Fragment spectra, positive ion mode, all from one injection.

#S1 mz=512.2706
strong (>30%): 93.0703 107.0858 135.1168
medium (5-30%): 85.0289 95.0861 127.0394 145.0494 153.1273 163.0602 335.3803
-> Likely formula C22H38O12 ([M+NH4]+, ion C22H42NO12+). Class: Prenol lipids. Estimated probability 0.99. Retention 3.8 min.
Peak assignments: m/z 85.0289 C4H5O2+ | m/z 93.0703 C7H9+ | m/z 95.0861 C7H11+ | m/z 107.0858 C8H11+ | m/z 127.0394 C6H7O3+ | m/z 135.1168 C10H15+ | m/z 145.0494 C6H9O4+ | m/z 153.1273 C10H17O+ | m/z 163.0602 C6H11O5+

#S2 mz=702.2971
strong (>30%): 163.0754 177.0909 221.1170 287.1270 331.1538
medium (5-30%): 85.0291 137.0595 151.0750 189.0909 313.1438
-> Likely formula C32H44O16 ([M+NH4]+, ion C32H48NO16+). Estimated probability 0.99. Retention 4.4 min.
Peak assignments: m/z 85.0291 C4H5O2+ | m/z 137.0595 C8H9O2+ | m/z 151.0750 C9H11O2+ | m/z 163.0754 C10H11O2+ | m/z 177.0909 C11H13O2+ | m/z 189.0909 C12H13O2+ | m/z 221.1170 C13H17O3+ | m/z 287.1270 C17H19O4+ | m/z 313.1438 C19H21O4+ | m/z 331.1538 C19H23O5+

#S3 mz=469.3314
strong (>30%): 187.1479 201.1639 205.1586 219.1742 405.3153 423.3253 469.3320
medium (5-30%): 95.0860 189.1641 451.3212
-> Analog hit: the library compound | C=C(C)C1CCC2(C(=O)O)CCC3(C)C(CCC4C5(C)CCC(=O)C(C)(C)C5C(O)CC43C)C12 | [M+H]+ | delta -2.0157 | -H2. Formula C30H44O4, [M+H]+. Treat the relationship as a lead only. Retention 4.5 min.
Peak assignments: m/z 95.0860 C7H11+ | m/z 187.1479 C14H19+ | m/z 189.1641 C14H21+ | m/z 201.1639 C15H21+ | m/z 205.1586 C14H21O+ | m/z 219.1742 C15H23O+ | m/z 405.3153 C29H41O+ (loss of CH2O2 + H2O) | m/z 451.3212 C30H43O3+ (loss of H2O) | m/z 469.3320 C30H45O4+ (precursor)

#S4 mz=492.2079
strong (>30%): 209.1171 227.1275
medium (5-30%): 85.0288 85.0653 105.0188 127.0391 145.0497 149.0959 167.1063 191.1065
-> Likely formula C21H30O12 ([M+NH4]+, ion C21H34NO12+). Class: Fatty Acyls. Estimated probability 0.99. Retention 4.3 min.
Peak assignments: m/z 85.0288 C4H5O2+ | m/z 85.0653 C5H9O+ | m/z 105.0188 C3H5O4+ | m/z 127.0391 C6H7O3+ | m/z 145.0497 C6H9O4+ | m/z 149.0959 C10H13O+ | m/z 167.1063 C10H15O2+ | m/z 191.1065 C12H15O2+ | m/z 209.1171 C12H17O3+ | m/z 227.1275 C12H19O4+
Structure candidates for C21H30O12 [M+NH4]+, most likely first: O=C(O)CC(=O)OCC1OC(OCCC=CCC2C(=O)CCC2CC(=O)O)C(O)C(O)C1O (in silico) (16%) | something else (84%)

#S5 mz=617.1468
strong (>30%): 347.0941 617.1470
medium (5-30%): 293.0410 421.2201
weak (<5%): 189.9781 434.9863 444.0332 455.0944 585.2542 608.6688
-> Likely formula C27H30O15 ([M+Na]+, ion C27H30NaO15+). Estimated probability 0.94. Retention 4.5 min.
Peak assignments: m/z 293.0410 C15H10NaO5+ | m/z 347.0941 C12H20NaO10+ | m/z 455.0944 C21H20NaO10+ | m/z 617.1470 C27H30NaO15+ (precursor)
Structure candidates for C27H30O15 [M+Na]+, most likely first: Oroxin B, O=c1cc(-c2ccccc2)oc2cc(OC3OC(COC4OC(CO)C(O)C(O)C4O)C(O)C(O)C3O)c(O)c(O)c12 (10%) | genistin 7-gentiobioside, O=c1c(-c2ccc(O)cc2)coc2cc(OC3OC(COC4OC(CO)C(O)C(O)C4O)C(O)C(O)C3O)cc(O)c12 (4%) | something else (86%)

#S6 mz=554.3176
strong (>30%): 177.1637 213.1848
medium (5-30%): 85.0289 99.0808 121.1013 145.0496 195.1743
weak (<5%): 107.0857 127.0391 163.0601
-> Likely formula C25H44O12 ([M+NH4]+, ion C25H48NO12+). Estimated probability 0.99. Retention 3.9 min.
Peak assignments: m/z 85.0289 C4H5O2+ | m/z 99.0808 C6H11O+ | m/z 121.1013 C9H13+ | m/z 145.0496 C6H9O4+ | m/z 177.1637 C13H21+ | m/z 195.1743 C13H23O+ | m/z 213.1848 C13H25O2+

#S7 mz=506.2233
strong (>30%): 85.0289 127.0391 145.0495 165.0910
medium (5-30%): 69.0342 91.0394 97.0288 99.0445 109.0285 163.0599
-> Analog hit: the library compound | C=CCc1ccc(OC2OC(COC3OC(CO)C(O)C(O)C3O)C(O)C(O)C2O)c(O)c1 | [M+NH4]+ | delta +14.0157 | +CH2. So [M+NH4]+ of C22H32O12. Reads as one more CH2 (methylated form or homolog). The scaffold is a hypothesis. Retention 4.6 min.
Peak assignments: m/z 69.0342 C4H5O+ | m/z 85.0289 C4H5O2+ | m/z 91.0394 C3H7O3+ | m/z 97.0288 C5H5O2+ | m/z 99.0445 C5H7O2+ | m/z 109.0285 C6H5O2+ | m/z 127.0391 C6H7O3+ | m/z 145.0495 C6H9O4+ | m/z 163.0599 C6H11O5+ | m/z 165.0910 C10H13O2+

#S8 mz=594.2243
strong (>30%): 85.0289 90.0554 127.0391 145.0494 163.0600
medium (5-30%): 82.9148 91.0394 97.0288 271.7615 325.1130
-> The ion is C21H40NO18+. Estimated probability 0.93. Retention 1.8 min.
Peak assignments: m/z 85.0289 C4H5O2+ | m/z 91.0394 C3H7O3+ | m/z 97.0288 C5H5O2+ | m/z 127.0391 C6H7O3+ | m/z 145.0494 C6H9O4+ | m/z 163.0600 C6H11O5+ | m/z 325.1130 C12H21O10+

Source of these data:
Organism or sample type: Origanum
MS platform: Orbitrap Fusion
Setting: botanical garden, adult live plants
Material: flower
Dataset: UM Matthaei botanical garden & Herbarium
Keywords: Plant peptides
Repository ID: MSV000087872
